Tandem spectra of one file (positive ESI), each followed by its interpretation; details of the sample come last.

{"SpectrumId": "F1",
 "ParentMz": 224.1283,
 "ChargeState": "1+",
 "ions": [[58.0657,21,"C3H8N+"],[60.0813,7,"C3H10N+"],[79.0544,18,"C6H7+"],[81.0337,6,"C5H5O+"],[81.0701,4,"C6H9+"],[92.0632,4],[93.0699,49,"C7H9+"],[94.0735,4],[119.0493,6,"C8H7O+"],[121.0647,29,"C8H9O+"],[137.9642,7],[141.9587,7],[149.0234,6],[152.0471,4],[155.9749,14],[165.0547,45,"C9H9O3+ (C3H9N lost)"],[166.0586,5],[166.0862,4,"C9H12NO2+ (C3H6O lost)"],[182.9614,5],[185.9624,5],[200.9724,13],[224.1283,100,"precursor"]]}
Annotation: Ion formula C12H18NO3+; adduct and structure open. Estimated probability 1.00. Observed at 170 s.

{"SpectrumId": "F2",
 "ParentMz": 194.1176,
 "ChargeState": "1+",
 "ions": [[58.0656,14,"C3H8N+"],[59.0497,5,"C3H7O+"],[89.0598,15],[91.8919,6],[95.0857,5,"C7H11+ (C4H5NO2 lost)"],[98.0601,6,"C5H8NO+ (C6H8O lost)"],[107.0856,4,"C8H11+ (C3H5NO2 lost)"],[108.0440,3,"C6H6NO+ (C5H10O lost)"],[121.1013,6,"C9H13+ (C2H3NO2 lost)"],[131.9511,4],[135.0441,60,"C8H7O2+ (C3H9N lost)"],[135.0805,3,"C9H11O+ (C2H5NO lost)"],[135.1169,23,"C10H15+ (CHNO2 lost)"],[148.0758,3,"C9H10NO+ (C2H6O lost)"],[149.0710,5],[149.0962,4,"C10H13O+ (CH3NO lost)"],[172.9780,7],[176.0710,3],[176.1075,3,"C11H14NO+ (H2O lost)"],[177.1638,8],[178.0867,5,"C10H12NO2+ (CH4 lost)"],[194.1177,100,"precursor"]]}
Annotation: Ion formula C11H16NO2+; adduct and structure open. Estimated probability 0.99. Observed at 171 s.
Possible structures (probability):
- (3-carboxyphenyl)methyl-trimethylazanium, C[N+](C)(C)Cc1cccc(C(=O)O)c1 as [M]+ 0.22
- (4-carboxyphenyl)methyl-trimethylazanium, C[N+](C)(C)Cc1ccc(C(=O)O)cc1 as [M]+ 0.17
- 1,3-Benzodioxolylbutanamine, CCC(N)Cc1ccc2c(c1)OCO2 as [M+H]+ 0.11
- C[N+](C)(C)CC(=O)c1ccc(O)cc1 as [M]+ (in silico) 0.03
- other 0.47

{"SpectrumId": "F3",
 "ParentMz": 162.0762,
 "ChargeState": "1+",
 "ions": [[55.0548,4,"C4H7+"],[57.0704,7,"C4H9+"],[60.0449,4,"C2H6NO+"],[69.0338,7,"C4H5O+ (C2H7NO3 lost)"],[70.0655,8,"C4H8N+ (C2H4O4 lost)"],[72.0448,9,"C3H6NO+ (C3H6O3 lost)"],[73.0287,29,"C3H5O2+ (C3H7NO2 lost)"],[74.0604,14,"C3H8NO+ (C3H4O3 lost)"],[84.9597,12],[85.0285,6,"C4H5O2+ (C2H7NO2 lost)"],[88.0757,8,"C4H10NO+ (C2H2O3 lost)"],[89.0599,9,"C4H9O2+ (C2H3NO2 lost)"],[96.0445,4],[98.0602,7,"C5H8NO+ (CH2O2 + H2O lost)"],[99.0442,6,"C5H7O2+ (CH5NO2 lost)"],[116.0707,100,"C5H10NO2+ (CH2O2 lost)"],[117.0546,4,"C5H9O3+ (CH3NO lost)"],[117.0741,6],[134.0812,19,"C5H12NO3+ (CO lost)"],[143.9966,5],[144.0656,9,"C6H10NO3+ (H2O lost)"],[162.0760,17,"precursor"]]}
Annotation: Ion formula C6H12NO4+; adduct and structure open. Estimated probability 1.00. Observed at 176 s.

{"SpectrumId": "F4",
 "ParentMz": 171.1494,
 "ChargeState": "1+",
 "ions": [[55.0548,11,"C4H7+"],[72.0447,29,"C3H6NO+ (C6H13N lost)"],[83.0858,17,"C6H11+ (C3H8N2O lost)"],[84.9599,12],[88.9528,24],[89.0710,42,"C3H9N2O+ (C6H10 lost)"],[93.0700,10,"C7H9+ (C2H10N2O lost)"],[100.1121,100,"C6H14N+ (C3H5NO lost)"],[101.1155,8],[109.1012,17,"C8H13+ (CH6N2O lost)"],[111.0442,15],[111.0804,12,"C7H11O+ (C2H8N2 lost)"],[126.0550,34],[127.0390,21],[130.9664,11],[138.0551,8],[142.1465,17],[144.0655,8],[148.9771,9],[153.0659,10],[154.0863,8],[171.1494,54,"precursor"]]}
Annotation: Likely formula C9H18N2O ([M+H]+, ion C9H19N2O+). Estimated probability 0.90. Observed at 178 s.

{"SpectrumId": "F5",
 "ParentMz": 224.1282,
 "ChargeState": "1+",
 "ions": [[58.0656,12,"C3H8N+"],[60.0813,5,"C3H10N+"],[79.0545,15,"C6H7+"],[90.9768,4],[91.0542,3,"C7H7+"],[91.8922,3],[93.0700,18,"C7H9+"],[108.0445,5,"C6H6NO+"],[110.8768,3],[114.9217,4],[121.0649,14,"C8H9O+"],[137.9641,4],[138.9721,3],[149.0231,3],[155.9748,5],[156.9836,4],[165.0548,28,"C9H9O3+ (C3H9N lost)"],[166.0581,7],[178.0859,4,"C10H12NO2+ (C2H6O lost)"],[200.9725,9],[206.0807,4],[224.1283,100,"precursor"]]}
Annotation: Ion formula C12H18NO3+; adduct and structure open. Estimated probability 1.00. Observed at 181 s.

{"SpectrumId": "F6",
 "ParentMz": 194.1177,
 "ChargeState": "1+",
 "ions": [[58.0656,15,"C3H8N+"],[69.9718,3],[84.9621,3],[87.8624,3],[89.0598,11],[107.0493,5,"C7H7O+ (C4H9NO lost)"],[122.0414,3],[135.0441,46,"C8H7O2+ (C3H9N lost)"],[135.1167,7,"C10H15+ (CHNO2 lost)"],[149.0707,4],[153.0018,4],[172.9780,6],[194.1176,100,"precursor"]]}
Annotation: Ion formula C11H16NO2+; adduct and structure open. Estimated probability 0.99. Observed at 181 s.
Possible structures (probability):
- (3-carboxyphenyl)methyl-trimethylazanium, C[N+](C)(C)Cc1cccc(C(=O)O)c1 as [M]+ 0.22
- (4-carboxyphenyl)methyl-trimethylazanium, C[N+](C)(C)Cc1ccc(C(=O)O)cc1 as [M]+ 0.17
- 1,3-Benzodioxolylbutanamine, CCC(N)Cc1ccc2c(c1)OCO2 as [M+H]+ 0.11
- C[N+](C)(C)CC(=O)c1ccc(O)cc1 as [M]+ (in silico) 0.03
- other 0.47

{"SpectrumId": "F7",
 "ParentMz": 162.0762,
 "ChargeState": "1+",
 "ions": [[55.0547,5,"C4H7+"],[57.0704,9,"C4H9+"],[61.0289,8,"C2H5O2+"],[69.0339,4],[70.0655,10,"C4H8N+ (C2H4O4 lost)"],[72.0447,15,"C3H6NO+ (C3H6O3 lost)"],[73.0287,30,"C3H5O2+ (C3H7NO2 lost)"],[74.0604,15,"C3H8NO+ (C3H4O3 lost)"],[84.9599,8],[85.0285,8,"C4H5O2+ (C2H7NO2 lost)"],[88.0758,8,"C4H10NO+ (C2H2O3 lost)"],[89.0598,7,"C4H9O2+ (C2H3NO2 lost)"],[97.0285,4,"C5H5O2+ (CH7NO2 lost)"],[98.0601,5,"C5H8NO+ (CH2O2 + H2O lost)"],[107.0703,4],[116.0707,100,"C5H10NO2+ (CH2O2 lost)"],[117.0740,8],[128.8467,4],[134.0811,19,"C5H12NO3+ (CO lost)"],[144.0656,13,"C6H10NO3+ (H2O lost)"],[145.0762,7],[162.0761,20,"precursor"]]}
Annotation: Ion formula C6H12NO4+; adduct and structure open. Estimated probability 1.00. Observed at 186 s.

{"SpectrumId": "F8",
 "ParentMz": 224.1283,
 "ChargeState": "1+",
 "ions": [[58.0656,14,"C3H8N+"],[69.0870,4],[74.0293,4],[79.0546,13,"C6H7+"],[93.0701,32,"C7H9+"],[94.0732,5],[95.0857,5,"C7H11+"],[121.0648,23,"C8H9O+"],[141.9591,7],[155.9752,10],[165.0548,34,"C9H9O3+ (C3H9N lost)"],[168.8236,4],[177.9566,6],[185.9364,4],[200.9728,6],[224.1284,100,"precursor"]]}
Annotation: Ion formula C12H18NO3+; adduct and structure open. Estimated probability 1.00. Observed at 191 s.

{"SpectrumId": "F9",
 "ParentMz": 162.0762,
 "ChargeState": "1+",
 "ions": [[55.0548,3],[69.0338,4,"C4H5O+ (C2H7NO3 lost)"],[70.0655,10,"C4H8N+ (C2H4O4 lost)"],[72.0447,8,"C3H6NO+ (C3H6O3 lost)"],[73.0287,27,"C3H5O2+ (C3H7NO2 lost)"],[74.0603,10,"C3H8NO+ (C3H4O3 lost)"],[84.9598,10],[85.0284,5,"C4H5O2+ (C2H7NO2 lost)"],[88.0758,9,"C4H10NO+ (C2H2O3 lost)"],[89.0598,6,"C4H9O2+ (C2H3NO2 lost)"],[96.0443,3],[97.0285,5,"C5H5O2+ (CH7NO2 lost)"],[98.0600,5,"C5H8NO+ (CH2O2 + H2O lost)"],[99.0440,6,"C5H7O2+ (CH5NO2 lost)"],[116.0707,100,"C5H10NO2+ (CH2O2 lost)"],[117.0546,6,"C5H9O3+ (CH3NO lost)"],[117.0741,4],[120.0562,3],[134.0812,17,"C5H12NO3+ (CO lost)"],[140.0297,3],[144.0658,6,"C6H10NO3+ (H2O lost)"],[162.0763,13,"precursor"]]}
Annotation: Ion formula C6H12NO4+; adduct and structure open. Estimated probability 1.00. Observed at 196 s.

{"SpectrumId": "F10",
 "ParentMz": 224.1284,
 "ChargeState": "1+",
 "ions": [[53.9449,3],[58.0656,11,"C3H8N+"],[60.0813,11,"C3H10N+"],[79.0545,11,"C6H7+"],[80.0578,3],[91.0541,4,"C7H7+"],[93.0700,35,"C7H9+"],[119.0493,5,"C8H7O+"],[121.0649,15,"C8H9O+"],[137.9642,4],[159.8093,3],[165.0548,35,"C9H9O3+ (C3H9N lost)"],[182.9613,4],[183.0165,4],[200.9722,7],[206.0810,5],[224.1283,100,"precursor"]]}
Annotation: Ion formula C12H18NO3+; adduct and structure open. Estimated probability 1.00. Observed at 201 s.
Possible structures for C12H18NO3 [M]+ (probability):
- tyrosine betaine, C[N+](C)(C)C(Cc1ccc(O)cc1)C(=O)O 0.10
- C[N+](C)(C)CC(OC(=O)O)c1ccccc1 (in silico) 0.05
- other 0.85

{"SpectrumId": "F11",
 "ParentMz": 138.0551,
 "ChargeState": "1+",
 "ions": [[65.0390,12,"C5H5+ (C2H3NO2 lost)"],[67.0546,32,"C5H7+ (C2HNO2 lost)"],[74.0967,24],[80.0496,10,"C5H6N+ (C2H2O2 lost)"],[81.0337,12,"C5H5O+ (C2H3NO lost)"],[81.0701,33],[82.0653,48,"C5H8N+ (C2O2 lost)"],[83.0492,42,"C5H7O+ (C2HNO lost)"],[93.0700,11],[94.0650,16,"C6H8N+ (CO2 lost)"],[95.0492,24,"C6H7O+ (HNCO lost)"],[95.0855,25],[96.0445,22,"C5H6NO+ (C2H2O lost)"],[109.0761,38],[110.0602,43,"C6H8NO+ (CO lost)"],[111.0553,22],[111.0917,11],[111.9685,23],[120.0445,13,"C7H6NO+ (H2O lost)"],[121.0396,18],[121.0761,30],[138.0550,100,"precursor"]]}
Annotation: Ion formula C7H8NO2+; adduct and structure open. Estimated probability 0.95. Observed at 203 s.

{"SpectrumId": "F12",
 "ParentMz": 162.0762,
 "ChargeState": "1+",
 "ions": [[55.0547,4,"C4H7+"],[57.0704,7,"C4H9+"],[61.0289,4],[70.0656,16,"C4H8N+ (C2H4O4 lost)"],[72.0447,17,"C3H6NO+ (C3H6O3 lost)"],[73.0287,36,"C3H5O2+ (C3H7NO2 lost)"],[74.0603,10,"C3H8NO+ (C3H4O3 lost)"],[84.9599,7],[88.0758,10,"C4H10NO+ (C2H2O3 lost)"],[89.0598,7,"C4H9O2+ (C2H3NO2 lost)"],[91.8915,6],[96.0445,4,"C5H6NO+ (CH6O3 lost)"],[97.0283,4],[98.0601,5,"C5H8NO+ (CH2O2 + H2O lost)"],[104.0892,4],[116.0707,100,"C5H10NO2+ (CH2O2 lost)"],[117.0740,5],[134.0603,4],[134.0813,16,"C5H12NO3+ (CO lost)"],[140.0294,4],[144.0656,10,"C6H10NO3+ (H2O lost)"],[162.0762,12,"precursor"]]}
Annotation: Ion formula C6H12NO4+; adduct and structure open. Estimated probability 1.00. Observed at 206 s.

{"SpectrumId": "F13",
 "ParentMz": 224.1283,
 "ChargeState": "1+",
 "ions": [[58.0656,17,"C3H8N+"],[60.0812,4,"C3H10N+"],[69.9437,4],[73.0289,5,"C3H5O2+"],[79.0544,13,"C6H7+"],[91.0543,4,"C7H7+"],[93.0700,30,"C7H9+"],[111.0444,4,"C6H7O2+"],[119.0493,4,"C8H7O+"],[121.0649,24,"C8H9O+"],[123.0805,4,"C8H11O+"],[141.9586,6],[159.9692,4],[163.1115,10,"C11H15O+ (CH3NO2 lost)"],[165.0548,51,"C9H9O3+ (C3H9N lost)"],[165.0914,5,"C10H13O2+ (C2H5NO lost)"],[171.8118,4],[177.9568,8],[193.2245,4],[196.1153,4],[200.9724,6],[224.1284,100,"precursor"]]}
Annotation: Ion formula C12H18NO3+; adduct and structure open. Estimated probability 1.00. Observed at 211 s.

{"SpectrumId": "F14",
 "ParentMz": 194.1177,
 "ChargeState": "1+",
 "ions": [[58.0656,12,"C3H8N+"],[72.9148,2],[73.0287,3,"C3H5O2+"],[89.0598,16],[91.8917,2],[98.0600,5,"C5H8NO+ (C6H8O lost)"],[111.0438,3,"C6H7O2+ (C5H9N lost)"],[133.0861,4],[135.0441,49,"C8H7O2+ (C3H9N lost)"],[135.1169,8,"C10H15+ (CHNO2 lost)"],[136.0475,2],[137.0961,3,"C9H13O+ (C2H3NO lost)"],[143.8980,2],[148.0759,3,"C9H10NO+ (C2H6O lost)"],[158.9490,2],[162.1324,2],[172.9776,3],[176.0710,3],[177.1278,2],[194.1177,100,"precursor"]]}
Annotation: Ion formula C11H16NO2+; adduct and structure open. Estimated probability 0.99. Observed at 212 s.
Possible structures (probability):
- (3-carboxyphenyl)methyl-trimethylazanium, C[N+](C)(C)Cc1cccc(C(=O)O)c1 as [M]+ 0.22
- (4-carboxyphenyl)methyl-trimethylazanium, C[N+](C)(C)Cc1ccc(C(=O)O)cc1 as [M]+ 0.17
- 1,3-Benzodioxolylbutanamine, CCC(N)Cc1ccc2c(c1)OCO2 as [M+H]+ 0.11
- C[N+](C)(C)CC(=O)c1ccc(O)cc1 as [M]+ (in silico) 0.03
- other 0.47

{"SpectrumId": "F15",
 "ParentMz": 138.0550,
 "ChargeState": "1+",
 "ions": [[55.0548,12,"C4H7+ (C3HNO2 lost)"],[67.0546,37,"C5H7+ (C2HNO2 lost)"],[74.0967,23],[81.0701,19],[82.0653,50,"C5H8N+ (C2O2 lost)"],[83.0494,37,"C5H7O+ (C2HNO lost)"],[94.0651,22,"C6H8N+ (CO2 lost)"],[95.0492,39,"C6H7O+ (HNCO lost)"],[95.0856,15],[96.0446,13,"C5H6NO+ (C2H2O lost)"],[97.0650,12],[109.0761,38],[110.0602,48,"C6H8NO+ (CO lost)"],[111.0554,15],[111.9686,22],[112.0394,13,"C5H6NO2+ (C2H2 lost)"],[113.0348,12],[113.9638,21],[121.0397,23],[121.0761,35],[122.0601,11],[138.0551,100,"precursor"]]}
Annotation: Ion formula C7H8NO2+; adduct and structure open. Estimated probability 0.99. Observed at 213 s.

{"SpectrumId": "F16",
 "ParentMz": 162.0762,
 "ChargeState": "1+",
 "ions": [[55.0547,3],[55.0733,3],[57.0702,2],[60.0449,5,"C2H6NO+"],[70.0655,10,"C4H8N+ (C2H4O4 lost)"],[72.0448,8,"C3H6NO+ (C3H6O3 lost)"],[73.0287,38,"C3H5O2+ (C3H7NO2 lost)"],[74.0603,8,"C3H8NO+ (C3H4O3 lost)"],[84.9598,3],[85.0282,4],[88.0759,7,"C4H10NO+ (C2H2O3 lost)"],[89.0599,4],[97.0286,5,"C5H5O2+ (CH7NO2 lost)"],[102.9709,3],[105.0336,12],[116.0707,100,"C5H10NO2+ (CH2O2 lost)"],[117.0551,4,"C5H9O3+ (CH3NO lost)"],[117.0743,5],[134.0811,16,"C5H12NO3+ (CO lost)"],[135.0550,3],[144.0657,9,"C6H10NO3+ (H2O lost)"],[162.0759,11,"precursor"]]}
Annotation: Likely formula C6H11NO4 ([M+H]+, ion C6H12NO4+). Estimated probability 0.89. Observed at 217 s.

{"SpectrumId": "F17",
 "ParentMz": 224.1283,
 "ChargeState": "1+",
 "ions": [[58.0657,12,"C3H8N+"],[60.0813,12,"C3H10N+"],[79.0545,14,"C6H7+"],[81.0337,4,"C5H5O+"],[81.9147,3],[91.0543,7,"C7H7+"],[91.1221,4],[91.8921,4],[93.0700,48,"C7H9+"],[119.0492,7,"C8H7O+"],[121.0649,27,"C8H9O+"],[121.1016,4,"C9H13+"],[137.9642,6],[149.1326,5,"C11H17+ (CHNO3 lost)"],[155.9749,10],[161.9695,6],[165.0547,44,"C9H9O3+ (C3H9N lost)"],[166.0587,4],[200.9720,8],[204.8199,4],[224.1283,100,"precursor"]]}
Annotation: Ion formula C12H18NO3+; adduct and structure open. Estimated probability 1.00. Observed at 222 s.
Possible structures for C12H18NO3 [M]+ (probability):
- tyrosine betaine, C[N+](C)(C)C(Cc1ccc(O)cc1)C(=O)O 0.10
- C[N+](C)(C)CC(OC(=O)O)c1ccccc1 (in silico) 0.05
- other 0.85

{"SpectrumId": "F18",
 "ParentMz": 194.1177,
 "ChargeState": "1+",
 "ions": [[54.0219,2],[58.0656,24,"C3H8N+"],[59.0496,3,"C3H7O+"],[60.9447,2],[64.0947,2],[67.0481,2],[73.0287,3,"C3H5O2+"],[82.8938,3],[89.0597,13],[99.0345,3],[119.0862,3,"C9H11+ (C2H5NO2 lost)"],[130.0170,4],[130.8381,3],[135.0441,58,"C8H7O2+ (C3H9N lost)"],[135.1168,10,"C10H15+ (CHNO2 lost)"],[148.0756,4,"C9H10NO+ (C2H6O lost)"],[149.0600,6,"C9H9O2+ (C2H7N lost)"],[172.9779,4],[176.0714,4],[194.1177,100,"precursor"]]}
Annotation: Ion formula C11H16NO2+; adduct and structure open. Estimated probability 0.99. Observed at 223 s.
Possible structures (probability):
- (3-carboxyphenyl)methyl-trimethylazanium, C[N+](C)(C)Cc1cccc(C(=O)O)c1 as [M]+ 0.22
- (4-carboxyphenyl)methyl-trimethylazanium, C[N+](C)(C)Cc1ccc(C(=O)O)cc1 as [M]+ 0.17
- 1,3-Benzodioxolylbutanamine, CCC(N)Cc1ccc2c(c1)OCO2 as [M+H]+ 0.11
- C[N+](C)(C)CC(=O)c1ccc(O)cc1 as [M]+ (in silico) 0.03
- other 0.47

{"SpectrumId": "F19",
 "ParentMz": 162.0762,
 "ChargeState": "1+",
 "ions": [[57.0705,3],[70.0655,11,"C4H8N+ (C2H4O4 lost)"],[72.0447,7,"C3H6NO+ (C3H6O3 lost)"],[73.0287,26,"C3H5O2+ (C3H7NO2 lost)"],[74.0604,8,"C3H8NO+ (C3H4O3 lost)"],[84.0443,3],[84.9599,6],[85.0286,5,"C4H5O2+ (C2H7NO2 lost)"],[87.0876,3],[87.9132,2],[88.0757,8,"C4H10NO+ (C2H2O3 lost)"],[96.0444,3],[105.0338,3],[116.0707,100,"C5H10NO2+ (CH2O2 lost)"],[117.0739,6],[133.0758,3],[134.0811,16,"C5H12NO3+ (CO lost)"],[135.0550,3],[144.0576,3],[144.0656,9,"C6H10NO3+ (H2O lost)"],[145.0761,5],[162.0760,15,"precursor"]]}
Annotation: Likely formula C6H11NO4 ([M+H]+, ion C6H12NO4+). Estimated probability 0.87. Observed at 227 s.

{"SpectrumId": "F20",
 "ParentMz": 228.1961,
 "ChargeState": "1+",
 "ions": [[55.0548,23,"C4H7+"],[67.0546,27,"C5H7+"],[69.0702,19,"C5H9+"],[81.0701,48,"C6H9+"],[83.0858,42,"C6H11+"],[90.9768,14],[93.0699,17,"C7H9+"],[95.0856,100,"C7H11+"],[97.0649,13,"C6H9O+"],[97.1013,27,"C7H13+"],[100.1122,26,"C6H14N+"],[109.1013,71,"C8H13+"],[111.0805,17,"C7H11O+"],[119.0855,22,"C9H11+"],[123.0805,13,"C8H11O+"],[133.1013,28,"C10H13+ (C3H13NO2 lost)"],[137.0962,14],[147.1171,19,"C11H15+ (C2H11NO2 lost)"],[151.1484,15,"C11H19+ (C2H7NO2 lost)"],[175.1484,81,"C13H19+ (2 H2O + NH3 lost)"],[193.1586,18,"C13H21O+ (H2O + NH3 lost)"],[212.0656,12]]}
Annotation: Ion formula C13H26NO2+; adduct and structure open. Likely class: Fatty Acyls. Estimated probability 1.00. Observed at 231 s.

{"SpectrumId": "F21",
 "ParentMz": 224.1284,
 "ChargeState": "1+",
 "ions": [[58.0656,17,"C3H8N+"],[60.0812,5,"C3H10N+"],[79.0544,16,"C6H7+"],[84.9600,4],[90.9770,4],[91.0543,8,"C7H7+"],[93.0700,45,"C7H9+"],[107.0859,4,"C8H11+"],[113.9638,10],[119.0493,5,"C8H7O+"],[120.0527,4],[121.0649,26,"C8H9O+"],[135.1169,4,"C10H15+ (C2H3NO3 lost)"],[137.9644,6],[149.0236,6],[150.1176,4],[155.9748,9],[165.0548,41,"C9H9O3+ (C3H9N lost)"],[166.0577,4],[178.0862,6,"C10H12NO2+ (C2H6O lost)"],[200.9729,5],[224.1284,100,"precursor"]]}
Annotation: Ion formula C12H18NO3+; adduct and structure open. Estimated probability 1.00. Observed at 232 s.

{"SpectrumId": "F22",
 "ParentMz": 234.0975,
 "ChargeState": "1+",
 "ions": [[73.0287,100,"C3H5O2+"],[88.0216,6],[91.8909,11],[111.0440,13,"C6H7O2+"],[125.0230,7,"C6H5O3+"],[155.0705,13,"C8H11O3+ (CH5NO3 lost)"],[173.0810,22,"C8H13O4+ (CH3NO2 lost)"],[188.0704,7],[188.0919,45,"C8H14NO4+ (CH2O2 lost)"],[216.0650,7],[217.0972,18],[217.1073,26],[229.9385,6],[234.0971,23,"precursor"]]}
Annotation: Ion formula C9H16NO6+; adduct and structure open. Estimated probability 0.97. Observed at 236 s.
Possible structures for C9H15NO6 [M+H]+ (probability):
- 2-[bis(2-formyloxyethyl)amino]ethyl formate, O=COCCN(CCOC=O)CCOC=O 0.17
- 2-[(1-carboxy-2-methylpropyl)amino]butanedioic acid, CC(C)C(NC(CC(=O)O)C(=O)O)C(=O)O 0.04
- 2-[[(1S)-1-carboxyethyl]amino]hexanedioic acid, CC(NC(CCCC(=O)O)C(=O)O)C(=O)O 0.03
- other 0.76

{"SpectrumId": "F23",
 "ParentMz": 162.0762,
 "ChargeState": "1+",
 "ions": [[55.0548,3],[61.0289,4],[70.0655,10,"C4H8N+ (C2H4O4 lost)"],[72.0447,10,"C3H6NO+ (C3H6O3 lost)"],[73.0287,31,"C3H5O2+ (C3H7NO2 lost)"],[74.0603,8,"C3H8NO+ (C3H4O3 lost)"],[84.9598,7],[88.0394,4],[88.0756,6,"C4H10NO+ (C2H2O3 lost)"],[89.0598,5,"C4H9O2+ (C2H3NO2 lost)"],[91.0390,3],[91.8925,3],[96.0444,4],[98.0601,5,"C5H8NO+ (CH2O2 + H2O lost)"],[102.0869,3],[116.0707,100,"C5H10NO2+ (CH2O2 lost)"],[117.0546,4],[117.0739,3],[134.0815,16,"C5H12NO3+ (CO lost)"],[144.0656,11,"C6H10NO3+ (H2O lost)"],[145.0759,5],[162.0763,11,"precursor"]]}
Annotation: Ion formula C6H12NO4+; adduct and structure open. Estimated probability 1.00. Observed at 238 s.

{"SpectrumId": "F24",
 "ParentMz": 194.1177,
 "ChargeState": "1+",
 "ions": [[58.0656,19,"C3H8N+"],[59.0496,5,"C3H7O+"],[89.0598,16],[95.8592,3],[98.0601,5,"C5H8NO+ (C6H8O lost)"],[107.0854,5,"C8H11+ (C3H5NO2 lost)"],[121.1011,4,"C9H13+ (C2H3NO2 lost)"],[130.0169,3],[131.9509,6],[133.0861,3],[135.0441,63,"C8H7O2+ (C3H9N lost)"],[135.1168,7,"C10H15+ (CHNO2 lost)"],[136.0475,6],[147.1171,4],[148.0754,3,"C9H10NO+ (C2H6O lost)"],[149.0600,4,"C9H9O2+ (C2H7N lost)"],[149.0713,4],[149.9617,4],[172.9775,4],[176.0707,4],[176.1078,3,"C11H14NO+ (H2O lost)"],[194.1177,100,"precursor"]]}
Annotation: Ion formula C11H16NO2+; adduct and structure open. Estimated probability 0.99. Observed at 238 s.
Possible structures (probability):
- (3-carboxyphenyl)methyl-trimethylazanium, C[N+](C)(C)Cc1cccc(C(=O)O)c1 as [M]+ 0.22
- (4-carboxyphenyl)methyl-trimethylazanium, C[N+](C)(C)Cc1ccc(C(=O)O)cc1 as [M]+ 0.17
- 1,3-Benzodioxolylbutanamine, CCC(N)Cc1ccc2c(c1)OCO2 as [M+H]+ 0.11
- C[N+](C)(C)CC(=O)c1ccc(O)cc1 as [M]+ (in silico) 0.03
- other 0.47

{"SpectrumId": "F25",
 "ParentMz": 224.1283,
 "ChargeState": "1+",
 "ions": [[58.0657,16,"C3H8N+"],[60.0813,9,"C3H10N+"],[61.0130,3],[65.0877,3],[79.0545,12,"C6H7+"],[83.0494,5,"C5H7O+"],[84.9598,3],[91.0544,6,"C7H7+"],[93.0700,40,"C7H9+"],[94.0732,5],[99.0435,4,"C5H7O2+"],[100.1121,7,"C6H14N+"],[113.9637,13],[121.0648,25,"C8H9O+"],[141.9587,8],[155.9750,12],[165.0549,53,"C9H9O3+ (C3H9N lost)"],[166.0576,4],[184.8198,4],[198.1167,4],[200.9725,10],[224.1284,100,"precursor"]]}
Annotation: Ion formula C12H18NO3+; adduct and structure open. Estimated probability 1.00. Observed at 242 s.

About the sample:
Acquired on: Q Exactive
Method: no injection blank
Run type: blank
Accession: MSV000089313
